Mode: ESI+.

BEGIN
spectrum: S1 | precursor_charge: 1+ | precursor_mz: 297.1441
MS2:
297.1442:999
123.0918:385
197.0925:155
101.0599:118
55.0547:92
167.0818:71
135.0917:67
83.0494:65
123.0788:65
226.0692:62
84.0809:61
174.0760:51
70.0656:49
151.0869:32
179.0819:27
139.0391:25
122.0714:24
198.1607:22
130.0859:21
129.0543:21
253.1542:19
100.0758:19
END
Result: Formula only (level 4): C14H20N2O5, [M+H]+. Retention 0.5 min.
Peak formulas, by exact mass: 297.1442 C14H21N2O5+ precursor | 253.1542 C13H21N2O3+ (loss of CO2) | 197.0925 C9H13N2O3+ (loss of C5H8O2) | 179.0819 C9H11N2O2+ (loss of C5H10O3) | 174.0760 C7H12NO4+ (loss of C7H9NO) | 167.0818 C8H11N2O2+ (loss of C6H10O3) | 151.0869 C8H11N2O+ (loss of C6H10O4) | 139.0391 C7H7O3+ (loss of C7H14N2O2) | 135.0917 C8H11N2+ (loss of C6H10O5) | 130.0859 C6H12NO2+ (loss of C8H9NO3) | 129.0543 C6H9O3+ (loss of C8H12N2O2) | 123.0918 C7H11N2+ (loss of C7H10O5) | 101.0599 C5H9O2+ (loss of C9H12N2O3) | 100.0758 C5H10NO+ (loss of C9H11NO4) | 84.0809 C5H10N+ | 83.0494 C5H7O+ | 70.0656 C4H8N+ | 55.0547 C4H7+

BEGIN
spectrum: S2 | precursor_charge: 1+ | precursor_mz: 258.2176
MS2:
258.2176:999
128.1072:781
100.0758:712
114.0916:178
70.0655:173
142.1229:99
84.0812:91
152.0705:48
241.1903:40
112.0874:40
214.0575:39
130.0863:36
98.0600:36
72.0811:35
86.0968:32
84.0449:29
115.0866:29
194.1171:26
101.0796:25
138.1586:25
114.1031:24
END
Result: Likely formula C13H27N3O2 ([M+H]+, ion C13H28N3O2+). (p = 0.86). Retention 0.5 min.
Peak formulas, by exact mass: 258.2176 C13H28N3O2+ precursor | 241.1903 C13H25N2O2+ (loss of NH3) | 142.1229 C8H16NO+ (loss of C5H12N2O) | 130.0863 C6H12NO2+ (loss of C7H16N2) | 128.1072 C7H14NO+ (loss of C6H14N2O) | 114.0916 C6H12NO+ (loss of C7H16N2O) | 112.0874 C5H10N3+ (loss of C8H18O2) | 100.0758 C5H10NO+ (loss of C8H18N2O) | 98.0600 C5H8NO+ (loss of C8H20N2O) | 86.0968 C5H12N+ (loss of C8H16N2O2) | 84.0812 C5H10N+ (loss of C8H18N2O2) | 72.0811 C4H10N+ (loss of C9H18N2O2) | 70.0655 C4H8N+ (loss of C9H20N2O2)
Candidates for C13H27N3O2 [M+H]+, with the chance of each: CCCC(=O)NCCCCNCCCNC(C)=O (in silico): 0.12 | CCCC(=O)NCCCNCCCCNC(C)=O (in silico): 0.07 | other: 0.81

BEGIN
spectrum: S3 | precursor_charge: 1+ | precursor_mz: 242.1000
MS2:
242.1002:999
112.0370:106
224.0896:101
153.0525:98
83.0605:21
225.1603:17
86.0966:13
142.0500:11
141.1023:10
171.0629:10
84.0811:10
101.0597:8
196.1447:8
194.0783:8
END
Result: C9H17NO5, seen as [M+Na]+. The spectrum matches pantothenic acid, CC(C)(CO)C(O)C(=O)NCCC(=O)O (MSI level 2). Stereochemistry is not determined. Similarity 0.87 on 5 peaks. Retention 0.5 min.
Peak formulas, by exact mass: 242.1002 C9H17NNaO5+ precursor | 224.0896 C9H15NNaO4+ (loss of H2O) | 194.0783 C8H13NNaO3+ (loss of CH4O2) | 171.0629 C6H12NaO4+ (loss of C3H5NO) | 153.0525 C6H10NaO3+ (loss of C3H7NO2) | 112.0370 C3H7NNaO2+ (loss of C6H10O3)

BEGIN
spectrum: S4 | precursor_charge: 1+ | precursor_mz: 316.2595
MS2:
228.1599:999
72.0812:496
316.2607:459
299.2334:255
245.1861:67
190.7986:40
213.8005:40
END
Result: Likely formula C16H33N3O3 ([M+H]+, ion C16H34N3O3+). (p = 0.96). Retention 0.9 min.
Peak formulas, by exact mass: 316.2607 C16H34N3O3+ precursor | 299.2334 C16H31N2O3+ (loss of NH3) | 245.1861 C12H25N2O3+ (loss of C4H9N) | 228.1599 C12H22NO3+ (loss of C4H12N2) | 72.0812 C4H10N+
Candidates for C16H33N3O3 [M+H]+, with the chance of each: NCCCCNCCCNC(=O)CCCCCCCC(=O)O (in silico): 0.14 | NCCCNCCCCNC(=O)CCCCCCCC(=O)O (in silico): 0.06 | other: 0.80

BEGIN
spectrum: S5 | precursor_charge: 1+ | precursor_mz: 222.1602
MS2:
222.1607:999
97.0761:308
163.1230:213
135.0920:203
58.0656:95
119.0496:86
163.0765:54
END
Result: Tentative composition C12H20N3O+. (p = 0.60). Retention 1.9 min.
Peak formulas, by exact mass: 222.1607 C12H20N3O+ precursor | 163.1230 C10H15N2+ (loss of C2H5NO) | 135.0920 C8H11N2+ (loss of C4H9NO) | 119.0496 C8H7O+ (loss of C4H13N3) | 97.0761 C5H9N2+ (loss of C7H11NO) | 58.0656 C3H8N+ (loss of C9H12N2O)

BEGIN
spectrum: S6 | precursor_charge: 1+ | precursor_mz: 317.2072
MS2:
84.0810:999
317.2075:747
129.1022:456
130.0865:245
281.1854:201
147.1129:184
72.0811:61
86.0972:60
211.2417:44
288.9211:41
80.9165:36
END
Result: Likely formula C15H28N2O5 ([M+H]+, ion C15H29N2O5+). Likely class: Carboxylic acids and derivatives. (p = 0.97). Retention 2.2 min.
Peak formulas, by exact mass: 317.2075 C15H29N2O5+ precursor | 281.1854 C15H25N2O3+ (loss of 2 H2O) | 147.1129 C6H15N2O2+ (loss of C9H14O3) | 130.0865 C6H12NO2+ (loss of C9H17NO3) | 129.1022 C6H13N2O+ (loss of C9H16O4) | 86.0972 C5H12N+ | 84.0810 C5H10N+ | 72.0811 C4H10N+
Candidates for C15H28N2O5 [M+H]+, with the chance of each: 9-[[(1S)-5-amino-1-carboxypentyl]amino]-9-oxononanoic acid, NCCCCC(NC(=O)CCCCCCCC(=O)O)C(=O)O (in silico): 0.17 | 9-[[(5S)-5-amino-5-carboxypentyl]amino]-9-oxononanoic acid, NC(CCCCNC(=O)CCCCCCCC(=O)O)C(=O)O: 0.11 | other: 0.72

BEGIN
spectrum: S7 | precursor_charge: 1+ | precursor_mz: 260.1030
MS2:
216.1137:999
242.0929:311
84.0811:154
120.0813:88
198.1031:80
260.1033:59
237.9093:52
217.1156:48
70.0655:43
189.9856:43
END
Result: Tentative composition C13H14N3O3+. (p = 0.77). Retention 2.3 min.
Peak formulas, by exact mass: 260.1033 C13H14N3O3+ precursor | 242.0929 C13H12N3O2+ (loss of H2O) | 216.1137 C12H14N3O+ (loss of CO2) | 198.1031 C12H12N3+ (loss of CH2O3) | 120.0813 C8H10N+ (loss of C5H4N2O3) | 84.0811 C5H10N+ (loss of C8H4N2O3) | 70.0655 C4H8N+ (loss of C9H6N2O3)

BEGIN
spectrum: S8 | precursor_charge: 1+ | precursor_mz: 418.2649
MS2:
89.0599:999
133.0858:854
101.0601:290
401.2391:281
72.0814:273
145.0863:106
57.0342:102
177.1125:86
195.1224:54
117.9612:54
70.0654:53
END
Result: Composition C17H40NO10+; not identified further. (p = 0.99). Retention 2.3 min.
Peak formulas, by exact mass: 401.2391 C17H37O10+ (loss of NH3) | 195.1224 C8H19O5+ | 177.1125 C8H17O4+ | 145.0863 C7H13O3+ | 133.0858 C6H13O3+ | 101.0601 C5H9O2+ | 89.0599 C4H9O2+ | 57.0342 C3H5O+

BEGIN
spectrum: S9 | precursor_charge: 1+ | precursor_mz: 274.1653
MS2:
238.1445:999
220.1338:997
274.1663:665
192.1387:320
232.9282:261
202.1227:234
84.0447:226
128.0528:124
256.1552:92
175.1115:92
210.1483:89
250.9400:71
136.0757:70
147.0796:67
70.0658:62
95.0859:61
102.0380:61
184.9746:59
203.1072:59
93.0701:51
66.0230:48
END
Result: Likely formula C13H23NO5 ([M+H]+, ion C13H24NO5+). (p = 0.93). Retention 2.4 min.
Peak formulas, by exact mass: 274.1663 C13H24NO5+ precursor | 256.1552 C13H22NO4+ (loss of H2O) | 238.1445 C13H20NO3+ (loss of 2 H2O) | 220.1338 C13H18NO2+ (loss of 3 H2O) | 210.1483 C12H20NO2+ (loss of CH2O2 + H2O) | 203.1072 C13H15O2+ (loss of H9NO3) | 202.1227 C13H16NO+ (loss of H8O4) | 192.1387 C12H18NO+ (loss of CH6O4) | 175.1115 C12H15O+ (loss of CH9NO4) | 136.0757 C8H10NO+ (loss of C5H14O4) | 95.0859 C7H11+ (loss of C6H13NO5) | 93.0701 C7H9+ (loss of C6H15NO5) | 84.0447 C4H6NO+ (loss of C9H18O4) | 70.0658 C4H8N+
Candidates for C13H23NO5 [M+H]+, with the chance of each: NC(CCC(=O)O)C(=O)CCCCCCCC(=O)O (in silico): 0.15 | other: 0.85

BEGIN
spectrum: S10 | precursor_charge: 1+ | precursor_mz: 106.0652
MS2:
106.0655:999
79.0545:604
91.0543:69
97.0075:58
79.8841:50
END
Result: Composition C7H8N+; not identified further. (p = 0.99). Retention 2.4 min.
Peak formulas, by exact mass: 106.0655 C7H8N+ precursor | 79.0545 C6H7+ (loss of HCN)

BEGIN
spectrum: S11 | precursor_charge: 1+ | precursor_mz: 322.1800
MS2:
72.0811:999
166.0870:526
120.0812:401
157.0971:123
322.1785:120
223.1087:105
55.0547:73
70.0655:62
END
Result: Formula C21H23NO2 ([M+H]+), rings plus double bonds: 11. No structure assigned. Retention 2.5 min.
Peak formulas, by exact mass: 322.1785 C21H24NO2+ precursor | 166.0870 C9H12NO2+ (loss of C12H12) | 120.0812 C8H10N+ | 72.0811 C4H10N+ | 70.0655 C4H8N+ | 55.0547 C4H7+

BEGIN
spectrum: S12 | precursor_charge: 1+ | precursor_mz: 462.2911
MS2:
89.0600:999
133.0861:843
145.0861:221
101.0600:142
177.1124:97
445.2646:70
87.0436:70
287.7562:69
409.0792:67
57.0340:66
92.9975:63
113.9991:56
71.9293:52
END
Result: Likely formula C19H40O11 ([M+NH4]+, ion C19H44NO11+). (p = 0.98). Retention 2.5 min.
Peak formulas, by exact mass: 445.2646 C19H41O11+ (loss of NH3) | 177.1124 C8H17O4+ | 145.0861 C7H13O3+ | 133.0861 C6H13O3+ | 101.0600 C5H9O2+ | 89.0600 C4H9O2+ | 87.0436 C4H7O2+ | 57.0340 C3H5O+
Candidates for C19H40O11 [M+NH4]+, with the chance of each: OCCOCCOCCOCCOCC(O)COCCOCCOCCOCCO (in silico): 0.06 | OCCOCCOCCOCCOCCOCC(O)COCCOCCOCCO (in silico): 0.05 | other: 0.89

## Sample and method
Species: Rattus norvegicus
MS platform: Q Exactive
Preparation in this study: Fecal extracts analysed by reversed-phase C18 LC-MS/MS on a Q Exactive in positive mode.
Material: feces
Treatment: prebiotic diet
Setting: normal light-dark cycle
Dataset: ONR Primary - Rat - fecal
Repository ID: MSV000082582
